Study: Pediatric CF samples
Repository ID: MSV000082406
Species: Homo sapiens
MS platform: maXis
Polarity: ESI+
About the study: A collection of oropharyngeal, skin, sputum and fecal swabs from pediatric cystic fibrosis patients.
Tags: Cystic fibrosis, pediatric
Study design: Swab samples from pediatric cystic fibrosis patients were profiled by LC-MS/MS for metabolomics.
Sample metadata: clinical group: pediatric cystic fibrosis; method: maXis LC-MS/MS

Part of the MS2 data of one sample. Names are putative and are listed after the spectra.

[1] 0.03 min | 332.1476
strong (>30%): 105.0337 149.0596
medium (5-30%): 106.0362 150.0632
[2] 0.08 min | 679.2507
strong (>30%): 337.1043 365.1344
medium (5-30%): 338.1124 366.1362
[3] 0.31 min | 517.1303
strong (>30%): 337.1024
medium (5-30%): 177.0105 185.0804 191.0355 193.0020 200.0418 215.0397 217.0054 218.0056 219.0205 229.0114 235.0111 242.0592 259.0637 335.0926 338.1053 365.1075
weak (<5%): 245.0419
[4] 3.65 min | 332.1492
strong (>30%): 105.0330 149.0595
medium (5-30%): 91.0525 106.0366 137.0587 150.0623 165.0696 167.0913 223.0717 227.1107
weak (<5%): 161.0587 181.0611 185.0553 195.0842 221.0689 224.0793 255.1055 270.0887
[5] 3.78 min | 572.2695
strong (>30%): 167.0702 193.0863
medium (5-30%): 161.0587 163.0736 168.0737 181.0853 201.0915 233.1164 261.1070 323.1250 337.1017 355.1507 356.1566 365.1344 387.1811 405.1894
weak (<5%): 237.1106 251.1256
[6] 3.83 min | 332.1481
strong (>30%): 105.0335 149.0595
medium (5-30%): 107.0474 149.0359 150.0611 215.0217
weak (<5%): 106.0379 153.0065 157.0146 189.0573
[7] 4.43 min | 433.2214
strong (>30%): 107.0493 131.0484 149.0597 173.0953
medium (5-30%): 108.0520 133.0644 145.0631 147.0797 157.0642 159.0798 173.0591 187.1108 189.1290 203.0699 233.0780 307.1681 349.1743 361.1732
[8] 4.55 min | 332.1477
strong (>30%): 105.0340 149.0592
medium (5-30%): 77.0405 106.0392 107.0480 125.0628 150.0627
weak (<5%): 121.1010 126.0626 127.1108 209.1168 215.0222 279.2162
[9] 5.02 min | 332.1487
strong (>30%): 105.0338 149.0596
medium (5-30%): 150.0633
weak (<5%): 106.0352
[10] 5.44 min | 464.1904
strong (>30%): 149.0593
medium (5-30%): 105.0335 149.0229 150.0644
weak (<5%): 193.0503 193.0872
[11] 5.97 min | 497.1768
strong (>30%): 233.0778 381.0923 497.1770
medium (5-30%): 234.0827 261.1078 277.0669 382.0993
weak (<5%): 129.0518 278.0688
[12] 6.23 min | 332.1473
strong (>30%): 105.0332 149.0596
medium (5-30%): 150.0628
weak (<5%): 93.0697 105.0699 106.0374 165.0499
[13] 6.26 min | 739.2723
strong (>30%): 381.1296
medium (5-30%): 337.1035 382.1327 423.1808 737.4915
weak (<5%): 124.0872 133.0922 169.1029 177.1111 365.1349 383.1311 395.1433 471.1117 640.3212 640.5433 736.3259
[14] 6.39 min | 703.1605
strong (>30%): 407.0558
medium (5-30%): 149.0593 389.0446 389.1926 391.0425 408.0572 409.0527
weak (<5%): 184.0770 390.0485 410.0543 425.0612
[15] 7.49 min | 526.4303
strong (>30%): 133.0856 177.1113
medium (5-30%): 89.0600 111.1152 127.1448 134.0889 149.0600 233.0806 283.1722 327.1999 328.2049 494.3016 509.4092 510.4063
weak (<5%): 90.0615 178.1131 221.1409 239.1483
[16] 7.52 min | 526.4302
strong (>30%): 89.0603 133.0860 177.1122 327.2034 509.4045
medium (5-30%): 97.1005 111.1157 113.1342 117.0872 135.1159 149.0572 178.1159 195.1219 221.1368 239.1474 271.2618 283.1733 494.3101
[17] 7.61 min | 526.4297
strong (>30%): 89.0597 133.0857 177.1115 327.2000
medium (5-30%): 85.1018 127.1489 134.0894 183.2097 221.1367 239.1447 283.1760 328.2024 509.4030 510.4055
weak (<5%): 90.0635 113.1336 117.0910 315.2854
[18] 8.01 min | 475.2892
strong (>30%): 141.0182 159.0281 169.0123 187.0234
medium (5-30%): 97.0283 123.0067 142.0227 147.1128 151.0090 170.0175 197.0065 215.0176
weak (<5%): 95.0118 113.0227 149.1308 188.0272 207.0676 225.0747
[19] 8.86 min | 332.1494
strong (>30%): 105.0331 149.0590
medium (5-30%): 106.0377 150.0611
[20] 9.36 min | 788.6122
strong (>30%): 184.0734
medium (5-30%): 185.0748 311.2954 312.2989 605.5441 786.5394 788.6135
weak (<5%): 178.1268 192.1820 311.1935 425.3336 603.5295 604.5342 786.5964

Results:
1 (332.1476): Best structure, with high confidence: Diethylene glycol dibenzoate, O=C(OCCOCCOC(=O)c1ccccc1)c1ccccc1 (C18H18O5, [M+NH4]+). (p = 0.96).
Fragment ions: 105.0337 = C7H5O+ benzoyl; 149.0596 = C9H9O2+ (*CCOC(=O)c1ccccc1)
Ranked candidates for C18H18O5 [M+NH4]+: Diethylene glycol dibenzoate, O=C(OCCOCCOC(=O)c1ccccc1)c1ccccc1, p=0.96; none of these, p=0.04
2 (679.2507): Precursor ion composition C24H47N4O14S2+; no structure assigned.
Fragment ions: 338.1124 = C18H16N3O4+
3 (517.1303): No confident match or formula.
4 (332.1492): Best structure, with high confidence: Diethylene glycol dibenzoate, O=C(OCCOCCOC(=O)c1ccccc1)c1ccccc1 (C18H18O5, [M+NH4]+).
Fragment ions: 105.0330 = C7H5O+ benzoyl; 137.0587 = C8H9O2+ (*COC(=O)c1ccccc1); 149.0595 = C9H9O2+ (*CCOC(=O)c1ccccc1); 161.0587 = C10H9O2+; 165.0696 = C13H9+; 167.0913 = C6H15O5+
Ranked candidates for C18H18O5 [M+NH4]+: Diethylene glycol dibenzoate, O=C(OCCOCCOC(=O)c1ccccc1)c1ccccc1, p=0.91; none of these, p=0.09
5 (572.2695): Likely formula C27H38O12 ([M+NH4]+, ion C27H42NO12+).
Fragment ions: 161.0587 = C10H9O2+; 167.0702 = C9H11O3+; 181.0853 = C10H13O3+; 193.0863 = C11H13O3+; 233.1164 = C14H17O3+; 237.1106 = C13H17O4+; 405.1894 = C22H29O7+
Ranked candidates for C27H38O12 [M+NH4]+: Ssioriside, COc1cc(CC(CO)C(COC2OCC(O)C(O)C2O)Cc2cc(OC)c(O)c(OC)c2)cc(OC)c1O, p=0.44; none of these, p=0.56
6 (332.1481): Best structure, with high confidence: Diethylene glycol dibenzoate, O=C(OCCOCCOC(=O)c1ccccc1)c1ccccc1 (C18H18O5, [M+NH4]+). Likely class: Benzene and substituted derivatives. (p = 0.93).
Fragment ions: 105.0335 = C7H5O+ benzoyl; 149.0595 = C9H9O2+ (*CCOC(=O)c1ccccc1)
Ranked candidates for C18H18O5 [M+NH4]+: Diethylene glycol dibenzoate, O=C(OCCOCCOC(=O)c1ccccc1)c1ccccc1, p=0.93; none of these, p=0.07
7 (433.2214): Likely formula C24H32O7 ([M+H]+, ion C24H33O7+).
Fragment ions: 107.0493 = C7H7O+; 131.0484 = C9H7O+; 133.0644 = C9H9O+; 147.0797 = C10H11O+; 149.0597 = C9H9O2+; 157.0642 = C11H9O+; 159.0798 = C11H11O+; 173.0591 = C11H9O2+; 173.0953 = C12H13O+; 187.1108 = C13H15O+; 203.0699 = C12H11O3+; 307.1681 = C21H23O2+
8 (332.1477): Best structure, with high confidence: Diethylene glycol dibenzoate, O=C(OCCOCCOC(=O)c1ccccc1)c1ccccc1 (C18H18O5, [M+NH4]+).
Fragment ions: 105.0340 = C7H5O+ benzoyl; 107.0480 = C7H7O+ (*C(=O)c1ccccc1); 127.1108 = C8H15O+; 149.0592 = C9H9O2+ (*CCOC(=O)c1ccccc1)
Ranked candidates for C18H18O5 [M+NH4]+: Diethylene glycol dibenzoate, O=C(OCCOCCOC(=O)c1ccccc1)c1ccccc1, p=0.93; none of these, p=0.07
9 (332.1487): Best structure, with high confidence: Diethylene glycol dibenzoate, O=C(OCCOCCOC(=O)c1ccccc1)c1ccccc1 (C18H18O5, [M+NH4]+). (p = 0.94).
Fragment ions: 105.0338 = C7H5O+ benzoyl; 149.0596 = C9H9O2+ (*CCOC(=O)c1ccccc1)
Ranked candidates for C18H18O5 [M+NH4]+: Diethylene glycol dibenzoate, O=C(OCCOCCOC(=O)c1ccccc1)c1ccccc1, p=0.94; none of these, p=0.06
10 (464.1904): Likely formula C23H26O9 ([M+NH4]+, ion C23H30NO9+).
Fragment ions: 105.0335 = C7H5O+; 149.0229 = C8H5O3+; 149.0593 = C9H9O2+
Ranked candidates for C23H26O9 [M+NH4]+: O=C(OCCOCCOC(=O)c1ccccc1C(=O)OCCOCCO)c1ccccc1 (in silico), p=0.23; none of these, p=0.77
11 (497.1768): Likely formula C25H30O9 ([M+Na]+, ion C25H30NaO9+). (p = 0.91).
Fragment ions: 129.0518 = C4H10NaO3+; 233.0778 = C11H14NaO4+; 261.1078 = C13H18NaO4+; 277.0669 = C12H14NaO6+; 381.0923 = C19H18NaO7+; 382.0993 = C19H19NaO7+•; 497.1770 = C25H30NaO9+ precursor
12 (332.1473): Best structure, with high confidence: Diethylene glycol dibenzoate, O=C(OCCOCCOC(=O)c1ccccc1)c1ccccc1 (C18H18O5, [M+NH4]+). (p = 0.95).
Fragment ions: 105.0332 = C7H5O+ benzoyl; 105.0699 = C8H9+; 149.0596 = C9H9O2+ (*CCOC(=O)c1ccccc1)
Ranked candidates for C18H18O5 [M+NH4]+: Diethylene glycol dibenzoate, O=C(OCCOCCOC(=O)c1ccccc1)c1ccccc1, p=0.95; none of these, p=0.05
13 (739.2723): The ion is C40H44NaO12+. (p = 0.95).
Fragment ions: 337.1035 = C18H18NaO5+; 365.1349 = C20H22NaO5+; 381.1296 = C20H22NaO6+
14 (703.1605): Precursor ion composition C28H32FN2O18+; no structure assigned.
Fragment ions: 149.0593 = C9H9O2+; 391.0425 = C13H12FN2O11+; 409.0527 = C13H14FN2O12+
15 (526.4303): Likely formula C27H56O8 ([M+NH4]+, ion C27H60NO8+). (p = 0.91).
Fragment ions: 149.0600 = C9H9O2+; 239.1483 = C10H23O6+; 327.1999 = C14H31O8+
Ranked candidates for C27H56O8 [M+NH4]+: CCCCCCCCCCCCCOCCOCCOCCOCCOCCOCCOCCO, p=0.17; CCCCCCCCCCCC(C)OCCOCCOCCOCCOCCOCCOCCO (in silico), p=0.09; none of these, p=0.74
16 (526.4302): Likely formula C27H56O8 ([M+NH4]+, ion C27H60NO8+). Likely class: Organooxygen compounds.
Fragment ions: 97.1005 = C7H13+; 111.1157 = C8H15+; 135.1159 = C10H15+; 195.1219 = C8H19O5+; 239.1474 = C10H23O6+; 271.2618 = C17H35O2+; 283.1733 = C12H27O7+; 509.4045 = C27H57O8+ loss of NH3
Ranked candidates for C27H56O8 [M+NH4]+: CCCCCCCCCCCCCOCCOCCOCCOCCOCCOCCOCCO, p=0.23; CC(C)CCCCCCCCCCOCCOCCOCCOCCOCCOCCOCCO, p=0.15; none of these, p=0.62
17 (526.4297): Likely formula C27H56O8 ([M+NH4]+, ion C27H60NO8+). Likely class: Organooxygen compounds. (p = 0.93).
Fragment ions: 85.1018 = C6H13+; 117.0910 = C6H13O2+; 183.2097 = C13H27+; 327.2000 = C14H31O8+; 509.4030 = C27H57O8+ loss of NH3
Ranked candidates for C27H56O8 [M+NH4]+: CCCCCCCCCCCCCOCCOCCOCCOCCOCCOCCOCCO, p=0.19; CCCCCCCCCCCC(C)OCCOCCOCCOCCOCCOCCOCCO (in silico), p=0.10; none of these, p=0.71
18 (475.2892): The ion is C24H43O9+. (p = 0.96).
Fragment ions: 95.0118 = C5H3O2+; 97.0283 = C5H5O2+; 113.0227 = C5H5O3+; 141.0182 = C6H5O4+; 159.0281 = C6H7O5+; 169.0123 = C7H5O5+; 187.0234 = C7H7O6+; 197.0065 = C8H5O6+; 215.0176 = C8H7O7+; 225.0747 = C11H13O5+
19 (332.1494): Best structure, with high confidence: Diethylene glycol dibenzoate, O=C(OCCOCCOC(=O)c1ccccc1)c1ccccc1 (C18H18O5, [M+NH4]+).
Fragment ions: 105.0331 = C7H5O+ benzoyl; 149.0590 = C9H9O2+ (*CCOC(=O)c1ccccc1)
Ranked candidates for C18H18O5 [M+NH4]+: Diethylene glycol dibenzoate, O=C(OCCOCCOC(=O)c1ccccc1)c1ccccc1, p=0.97; none of these, p=0.03
20 (788.6122): Fragments are those of a phosphatidylcholine. Mass fits PC 36:1, C44H86NO8P, as [M+H]+. Sum composition; the individual chains are not resolved.
Fragment ions: 184.0734 = C5H15NO4P+; 788.6135 = C44H87NO8P+ precursor
